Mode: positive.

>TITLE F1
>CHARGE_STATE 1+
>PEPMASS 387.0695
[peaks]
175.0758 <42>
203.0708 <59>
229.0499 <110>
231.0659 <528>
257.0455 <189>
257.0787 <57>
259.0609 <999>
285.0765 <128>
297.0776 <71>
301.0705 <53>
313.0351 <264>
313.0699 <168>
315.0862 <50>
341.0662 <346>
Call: C19H14O9, [M+H]+: Stictic acid or an isomer (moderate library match). COc1cc(C)c2c(c1C=O)Oc1c(c(C)c(O)c3c1C(O)OC3=O)OC2=O. RT 442 s.
Assigned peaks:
  m/z 341.0662 C18H13O7+
  m/z 315.0862 C17H15O6+
  m/z 313.0699 C17H13O6+
  m/z 313.0351 C16H9O7+
  m/z 285.0765 C16H13O5+
  m/z 259.0609 C14H11O5+
  m/z 257.0455 C14H9O5+
  m/z 231.0659 C13H11O4+
  m/z 229.0499 C13H9O4+
  m/z 203.0708 C12H11O3+
  m/z 175.0758 C11H11O2+

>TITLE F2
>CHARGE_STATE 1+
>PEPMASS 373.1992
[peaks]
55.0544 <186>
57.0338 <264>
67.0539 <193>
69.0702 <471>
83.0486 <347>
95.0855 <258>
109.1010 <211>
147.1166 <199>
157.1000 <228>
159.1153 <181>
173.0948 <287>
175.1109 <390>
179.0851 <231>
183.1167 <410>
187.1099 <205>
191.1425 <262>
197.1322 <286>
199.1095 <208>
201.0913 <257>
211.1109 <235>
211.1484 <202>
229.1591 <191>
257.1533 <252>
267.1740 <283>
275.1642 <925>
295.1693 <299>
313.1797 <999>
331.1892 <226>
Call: Composition C22H29O5+; not identified further. RT 444 s.
Assigned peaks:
  m/z 331.1892 C20H27O4+
  m/z 313.1797 C20H25O3+
  m/z 295.1693 C20H23O2+
  m/z 275.1642 C17H23O3+
  m/z 267.1740 C19H23O+
  m/z 257.1533 C17H21O2+
  m/z 229.1591 C16H21O+
  m/z 211.1484 C16H19+
  m/z 211.1109 C15H15O+
  m/z 201.0913 C13H13O2+
  m/z 197.1322 C15H17+
  m/z 191.1425 C13H19O+
  m/z 183.1167 C14H15+
  m/z 179.0851 C14H11+
  m/z 175.1109 C12H15O+
  m/z 147.1166 C11H15+
  m/z 109.1010 C8H13+
  m/z 95.0855 C7H11+
  m/z 83.0486 C5H7O+
  m/z 69.0702 C5H9+
  m/z 67.0539 C5H7+
  m/z 57.0338 C3H5O+
  m/z 55.0544 C4H7+

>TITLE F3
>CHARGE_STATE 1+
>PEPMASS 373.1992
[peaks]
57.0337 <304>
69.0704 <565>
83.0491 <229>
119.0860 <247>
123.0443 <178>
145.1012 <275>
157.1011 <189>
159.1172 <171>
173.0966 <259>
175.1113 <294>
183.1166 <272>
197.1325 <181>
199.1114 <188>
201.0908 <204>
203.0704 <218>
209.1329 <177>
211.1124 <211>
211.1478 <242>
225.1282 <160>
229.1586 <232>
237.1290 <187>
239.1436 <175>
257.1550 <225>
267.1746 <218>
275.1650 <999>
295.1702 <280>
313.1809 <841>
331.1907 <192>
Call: Composition C22H29O5+; not identified further. RT 446 s.
Assigned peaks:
  m/z 331.1907 C20H27O4+
  m/z 313.1809 C20H25O3+
  m/z 295.1702 C20H23O2+
  m/z 275.1650 C17H23O3+
  m/z 267.1746 C19H23O+
  m/z 239.1436 C17H19O+
  m/z 229.1586 C16H21O+
  m/z 225.1282 C16H17O+
  m/z 211.1478 C16H19+
  m/z 211.1124 C15H15O+
  m/z 209.1329 C16H17+
  m/z 203.0704 C12H11O3+
  m/z 201.0908 C13H13O2+
  m/z 199.1114 C14H15O+
  m/z 197.1325 C15H17+
  m/z 183.1166 C14H15+
  m/z 175.1113 C12H15O+
  m/z 173.0966 C12H13O+
  m/z 159.1172 C12H15+
  m/z 157.1011 C12H13+
  m/z 145.1012 C11H13+
  m/z 123.0443 C7H7O2+
  m/z 119.0860 C9H11+
  m/z 83.0491 C5H7O+
  m/z 69.0704 C5H9+
  m/z 57.0337 C3H5O+

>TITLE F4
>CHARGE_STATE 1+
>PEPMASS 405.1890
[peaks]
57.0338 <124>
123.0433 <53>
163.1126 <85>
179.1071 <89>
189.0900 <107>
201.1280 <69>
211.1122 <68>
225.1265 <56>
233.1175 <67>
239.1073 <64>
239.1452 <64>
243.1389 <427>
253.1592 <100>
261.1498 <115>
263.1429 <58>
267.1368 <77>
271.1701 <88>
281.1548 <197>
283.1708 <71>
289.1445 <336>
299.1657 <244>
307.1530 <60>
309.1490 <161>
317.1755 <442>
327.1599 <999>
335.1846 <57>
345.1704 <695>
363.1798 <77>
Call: Ion C22H29O7+, likely [M+H]+ of C22H28O7; structure open. RT 446 s.
Assigned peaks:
  m/z 363.1798 C20H27O6+
  m/z 345.1704 C20H25O5+
  m/z 335.1846 C19H27O5+
  m/z 327.1599 C20H23O4+
  m/z 317.1755 C19H25O4+
  m/z 309.1490 C20H21O3+
  m/z 307.1530 C17H23O5+
  m/z 299.1657 C19H23O3+
  m/z 289.1445 C17H21O4+
  m/z 281.1548 C19H21O2+
  m/z 271.1701 C18H23O2+
  m/z 263.1429 C19H19O+
  m/z 261.1498 C16H21O3+
  m/z 253.1592 C18H21O+
  m/z 243.1389 C16H19O2+
  m/z 239.1073 C16H15O2+
  m/z 233.1175 C14H17O3+
  m/z 225.1265 C16H17O+
  m/z 211.1122 C15H15O+
  m/z 201.1280 C14H17O+
  m/z 179.1071 C11H15O2+
  m/z 163.1126 C11H15O+
  m/z 123.0433 C7H7O2+
  m/z 57.0338 C3H5O+

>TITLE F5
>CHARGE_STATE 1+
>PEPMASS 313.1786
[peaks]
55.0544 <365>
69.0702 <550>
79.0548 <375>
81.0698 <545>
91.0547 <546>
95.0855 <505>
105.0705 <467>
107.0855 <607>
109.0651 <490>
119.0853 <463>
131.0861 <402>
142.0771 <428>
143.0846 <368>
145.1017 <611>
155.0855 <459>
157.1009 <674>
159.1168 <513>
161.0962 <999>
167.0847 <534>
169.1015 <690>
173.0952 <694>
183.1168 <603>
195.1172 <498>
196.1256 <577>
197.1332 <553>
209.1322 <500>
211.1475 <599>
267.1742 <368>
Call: Composition C20H25O3+; not identified further. Possibly an in-source product of F2. RT 447 s.
Assigned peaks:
  m/z 267.1742 C19H23O+
  m/z 211.1475 C16H19+
  m/z 209.1322 C16H17+
  m/z 197.1332 C15H17+
  m/z 196.1256 C15H16+•
  m/z 195.1172 C15H15+
  m/z 183.1168 C14H15+
  m/z 169.1015 C13H13+
  m/z 167.0847 C13H11+
  m/z 161.0962 C11H13O+
  m/z 159.1168 C12H15+
  m/z 157.1009 C12H13+
  m/z 155.0855 C12H11+
  m/z 145.1017 C11H13+
  m/z 143.0846 C11H11+
  m/z 142.0771 C11H10+•
  m/z 131.0861 C10H11+
  m/z 119.0853 C9H11+
  m/z 109.0651 C7H9O+
  m/z 107.0855 C8H11+
  m/z 105.0705 C8H9+
  m/z 95.0855 C7H11+
  m/z 91.0547 C7H7+
  m/z 81.0698 C6H9+
  m/z 79.0548 C6H7+
  m/z 69.0702 C5H9+
  m/z 55.0544 C4H7+

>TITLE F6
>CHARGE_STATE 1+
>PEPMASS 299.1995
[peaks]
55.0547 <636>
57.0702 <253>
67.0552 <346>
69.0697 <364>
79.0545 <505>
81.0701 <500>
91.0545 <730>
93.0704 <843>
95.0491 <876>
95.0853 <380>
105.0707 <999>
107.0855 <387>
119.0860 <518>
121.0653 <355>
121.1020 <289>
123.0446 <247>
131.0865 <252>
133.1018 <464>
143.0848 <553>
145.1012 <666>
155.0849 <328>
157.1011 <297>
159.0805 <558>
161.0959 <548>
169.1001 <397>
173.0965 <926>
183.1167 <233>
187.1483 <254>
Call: Composition C20H27O2+; not identified further. RT 447 s.
Assigned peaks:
  m/z 187.1483 C14H19+
  m/z 183.1167 C14H15+
  m/z 173.0965 C12H13O+
  m/z 161.0959 C11H13O+
  m/z 159.0805 C11H11O+
  m/z 157.1011 C12H13+
  m/z 155.0849 C12H11+
  m/z 145.1012 C11H13+
  m/z 143.0848 C11H11+
  m/z 133.1018 C10H13+
  m/z 131.0865 C10H11+
  m/z 123.0446 C7H7O2+
  m/z 121.1020 C9H13+
  m/z 121.0653 C8H9O+
  m/z 119.0860 C9H11+
  m/z 107.0855 C8H11+
  m/z 105.0707 C8H9+
  m/z 95.0853 C7H11+
  m/z 95.0491 C6H7O+
  m/z 93.0704 C7H9+
  m/z 91.0545 C7H7+
  m/z 81.0701 C6H9+
  m/z 79.0545 C6H7+
  m/z 69.0697 C5H9+
  m/z 67.0552 C5H7+
  m/z 57.0702 C4H9+
  m/z 55.0547 C4H7+

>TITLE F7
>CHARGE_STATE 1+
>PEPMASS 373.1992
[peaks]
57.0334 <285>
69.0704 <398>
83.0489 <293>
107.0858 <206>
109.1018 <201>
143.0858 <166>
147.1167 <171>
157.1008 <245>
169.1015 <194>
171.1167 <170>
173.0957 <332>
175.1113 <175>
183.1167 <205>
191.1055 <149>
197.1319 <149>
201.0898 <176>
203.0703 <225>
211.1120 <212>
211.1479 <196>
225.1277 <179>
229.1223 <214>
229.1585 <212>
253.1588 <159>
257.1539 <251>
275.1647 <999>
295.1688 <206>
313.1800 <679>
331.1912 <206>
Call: Composition C22H29O5+; not identified further. RT 447 s.
Assigned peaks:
  m/z 331.1912 C20H27O4+
  m/z 313.1800 C20H25O3+
  m/z 295.1688 C20H23O2+
  m/z 275.1647 C17H23O3+
  m/z 257.1539 C17H21O2+
  m/z 253.1588 C18H21O+
  m/z 229.1585 C16H21O+
  m/z 229.1223 C15H17O2+
  m/z 225.1277 C16H17O+
  m/z 211.1479 C16H19+
  m/z 211.1120 C15H15O+
  m/z 203.0703 C12H11O3+
  m/z 197.1319 C15H17+
  m/z 183.1167 C14H15+
  m/z 175.1113 C12H15O+
  m/z 173.0957 C12H13O+
  m/z 171.1167 C13H15+
  m/z 169.1015 C13H13+
  m/z 157.1008 C12H13+
  m/z 147.1167 C11H15+
  m/z 143.0858 C11H11+
  m/z 109.1018 C8H13+
  m/z 107.0858 C8H11+
  m/z 83.0489 C5H7O+
  m/z 69.0704 C5H9+
  m/z 57.0334 C3H5O+

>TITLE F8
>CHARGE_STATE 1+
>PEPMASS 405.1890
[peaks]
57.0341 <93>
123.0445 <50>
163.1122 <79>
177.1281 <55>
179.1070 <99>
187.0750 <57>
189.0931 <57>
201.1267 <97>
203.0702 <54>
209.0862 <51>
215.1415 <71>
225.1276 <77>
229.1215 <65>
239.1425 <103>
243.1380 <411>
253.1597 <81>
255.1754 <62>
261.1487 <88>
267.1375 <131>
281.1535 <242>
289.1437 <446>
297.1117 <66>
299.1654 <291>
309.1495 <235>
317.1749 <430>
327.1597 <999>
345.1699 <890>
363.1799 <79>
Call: Ion C22H29O7+, likely [M+H]+ of C22H28O7; structure open. RT 448 s.
Assigned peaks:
  m/z 363.1799 C20H27O6+
  m/z 345.1699 C20H25O5+
  m/z 327.1597 C20H23O4+
  m/z 317.1749 C19H25O4+
  m/z 309.1495 C20H21O3+
  m/z 299.1654 C19H23O3+
  m/z 289.1437 C17H21O4+
  m/z 281.1535 C19H21O2+
  m/z 267.1375 C18H19O2+
  m/z 261.1487 C16H21O3+
  m/z 255.1754 C18H23O+
  m/z 253.1597 C18H21O+
  m/z 243.1380 C16H19O2+
  m/z 239.1425 C17H19O+
  m/z 229.1215 C15H17O2+
  m/z 225.1276 C16H17O+
  m/z 203.0702 C12H11O3+
  m/z 201.1267 C14H17O+
  m/z 187.0750 C12H11O2+
  m/z 179.1070 C11H15O2+
  m/z 177.1281 C12H17O+
  m/z 163.1122 C11H15O+
  m/z 123.0445 C7H7O2+
  m/z 57.0341 C3H5O+

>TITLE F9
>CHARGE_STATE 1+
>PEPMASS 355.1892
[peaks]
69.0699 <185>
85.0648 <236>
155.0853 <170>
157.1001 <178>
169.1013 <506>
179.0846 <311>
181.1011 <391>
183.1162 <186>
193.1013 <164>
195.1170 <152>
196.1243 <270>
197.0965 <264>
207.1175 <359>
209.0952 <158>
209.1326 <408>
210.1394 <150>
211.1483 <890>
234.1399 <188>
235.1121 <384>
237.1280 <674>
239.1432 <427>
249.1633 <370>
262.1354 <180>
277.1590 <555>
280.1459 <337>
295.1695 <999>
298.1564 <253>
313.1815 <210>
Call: Composition C22H27O4+; not identified further. RT 448 s.
Assigned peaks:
  m/z 298.1564 C19H22O3+•
  m/z 295.1695 C20H23O2+
  m/z 280.1459 C19H20O2+•
  m/z 277.1590 C20H21O+
  m/z 262.1354 C19H18O+•
  m/z 249.1633 C19H21+
  m/z 239.1432 C17H19O+
  m/z 237.1280 C17H17O+
  m/z 235.1121 C17H15O+
  m/z 234.1399 C18H18+•
  m/z 211.1483 C16H19+
  m/z 209.1326 C16H17+
  m/z 209.0952 C15H13O+
  m/z 207.1175 C16H15+
  m/z 197.0965 C14H13O+
  m/z 196.1243 C15H16+•
  m/z 195.1170 C15H15+
  m/z 193.1013 C15H13+
  m/z 183.1162 C14H15+
  m/z 181.1011 C14H13+
  m/z 179.0846 C14H11+
  m/z 169.1013 C13H13+
  m/z 155.0853 C12H11+
  m/z 85.0648 C5H9O+
  m/z 69.0699 C5H9+

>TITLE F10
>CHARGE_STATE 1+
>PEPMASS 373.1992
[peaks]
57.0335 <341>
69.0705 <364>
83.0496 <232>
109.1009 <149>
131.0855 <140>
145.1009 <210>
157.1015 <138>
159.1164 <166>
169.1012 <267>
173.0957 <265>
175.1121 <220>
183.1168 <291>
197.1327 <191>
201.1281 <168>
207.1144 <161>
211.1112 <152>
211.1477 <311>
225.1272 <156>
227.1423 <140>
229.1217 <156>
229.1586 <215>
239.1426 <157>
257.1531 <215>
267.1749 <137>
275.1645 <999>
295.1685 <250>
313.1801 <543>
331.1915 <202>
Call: Composition C22H29O5+; not identified further. RT 448 s.
Assigned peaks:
  m/z 331.1915 C20H27O4+
  m/z 313.1801 C20H25O3+
  m/z 295.1685 C20H23O2+
  m/z 275.1645 C17H23O3+
  m/z 267.1749 C19H23O+
  m/z 257.1531 C17H21O2+
  m/z 239.1426 C17H19O+
  m/z 229.1586 C16H21O+
  m/z 229.1217 C15H17O2+
  m/z 227.1423 C16H19O+
  m/z 225.1272 C16H17O+
  m/z 211.1477 C16H19+
  m/z 211.1112 C15H15O+
  m/z 201.1281 C14H17O+
  m/z 197.1327 C15H17+
  m/z 183.1168 C14H15+
  m/z 175.1121 C12H15O+
  m/z 173.0957 C12H13O+
  m/z 169.1012 C13H13+
  m/z 159.1164 C12H15+
  m/z 157.1015 C12H13+
  m/z 145.1009 C11H13+
  m/z 131.0855 C10H11+
  m/z 109.1009 C8H13+
  m/z 83.0496 C5H7O+
  m/z 69.0705 C5H9+
  m/z 57.0335 C3H5O+

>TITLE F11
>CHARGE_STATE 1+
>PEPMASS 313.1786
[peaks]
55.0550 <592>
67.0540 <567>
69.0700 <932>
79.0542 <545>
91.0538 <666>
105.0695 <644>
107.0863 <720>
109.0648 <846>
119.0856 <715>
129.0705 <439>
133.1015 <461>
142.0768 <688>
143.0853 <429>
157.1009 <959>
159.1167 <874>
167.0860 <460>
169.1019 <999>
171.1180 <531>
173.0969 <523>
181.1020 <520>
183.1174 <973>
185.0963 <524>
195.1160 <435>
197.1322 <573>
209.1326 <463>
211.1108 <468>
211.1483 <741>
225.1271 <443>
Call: Composition C20H25O3+; not identified further. RT 448 s.
Assigned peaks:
  m/z 225.1271 C16H17O+
  m/z 211.1483 C16H19+
  m/z 209.1326 C16H17+
  m/z 197.1322 C15H17+
  m/z 195.1160 C15H15+
  m/z 185.0963 C13H13O+
  m/z 183.1174 C14H15+
  m/z 181.1020 C14H13+
  m/z 173.0969 C12H13O+
  m/z 169.1019 C13H13+
  m/z 167.0860 C13H11+
  m/z 159.1167 C12H15+
  m/z 157.1009 C12H13+
  m/z 143.0853 C11H11+
  m/z 142.0768 C11H10+•
  m/z 133.1015 C10H13+
  m/z 129.0705 C10H9+
  m/z 119.0856 C9H11+
  m/z 109.0648 C7H9O+
  m/z 107.0863 C8H11+
  m/z 105.0695 C8H9+
  m/z 91.0538 C7H7+
  m/z 79.0542 C6H7+
  m/z 69.0700 C5H9+
  m/z 67.0540 C5H7+
  m/z 55.0550 C4H7+

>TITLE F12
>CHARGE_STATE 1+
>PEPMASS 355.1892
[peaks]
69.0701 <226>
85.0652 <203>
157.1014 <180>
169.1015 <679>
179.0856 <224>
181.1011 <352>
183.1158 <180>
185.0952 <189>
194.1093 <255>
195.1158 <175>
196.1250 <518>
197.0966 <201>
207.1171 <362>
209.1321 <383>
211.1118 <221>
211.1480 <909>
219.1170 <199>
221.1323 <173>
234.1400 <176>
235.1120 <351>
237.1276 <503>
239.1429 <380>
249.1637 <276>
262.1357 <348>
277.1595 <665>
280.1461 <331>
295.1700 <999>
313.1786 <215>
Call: Composition C22H27O4+; not identified further. RT 449 s.
Assigned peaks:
  m/z 313.1786 C20H25O3+
  m/z 295.1700 C20H23O2+
  m/z 280.1461 C19H20O2+•
  m/z 277.1595 C20H21O+
  m/z 262.1357 C19H18O+•
  m/z 249.1637 C19H21+
  m/z 239.1429 C17H19O+
  m/z 237.1276 C17H17O+
  m/z 235.1120 C17H15O+
  m/z 234.1400 C18H18+•
  m/z 221.1323 C17H17+
  m/z 219.1170 C17H15+
  m/z 211.1480 C16H19+
  m/z 211.1118 C15H15O+
  m/z 209.1321 C16H17+
  m/z 207.1171 C16H15+
  m/z 197.0966 C14H13O+
  m/z 196.1250 C15H16+•
  m/z 194.1093 C15H14+•
  m/z 185.0952 C13H13O+
  m/z 181.1011 C14H13+
  m/z 179.0856 C14H11+
  m/z 169.1015 C13H13+
  m/z 157.1014 C12H13+
  m/z 85.0652 C5H9O+
  m/z 69.0701 C5H9+

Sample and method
Sample origin: Sandwithia guyanensis
Mass spectrometer: 6520 Quadrupole Time-of-Flight LC/MS
Preparation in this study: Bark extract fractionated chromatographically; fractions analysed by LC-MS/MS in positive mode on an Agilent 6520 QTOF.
Sample: fraction: F13; material: bark
Project: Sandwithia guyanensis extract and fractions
Tags: Sandwithia, Euphorbiaceae
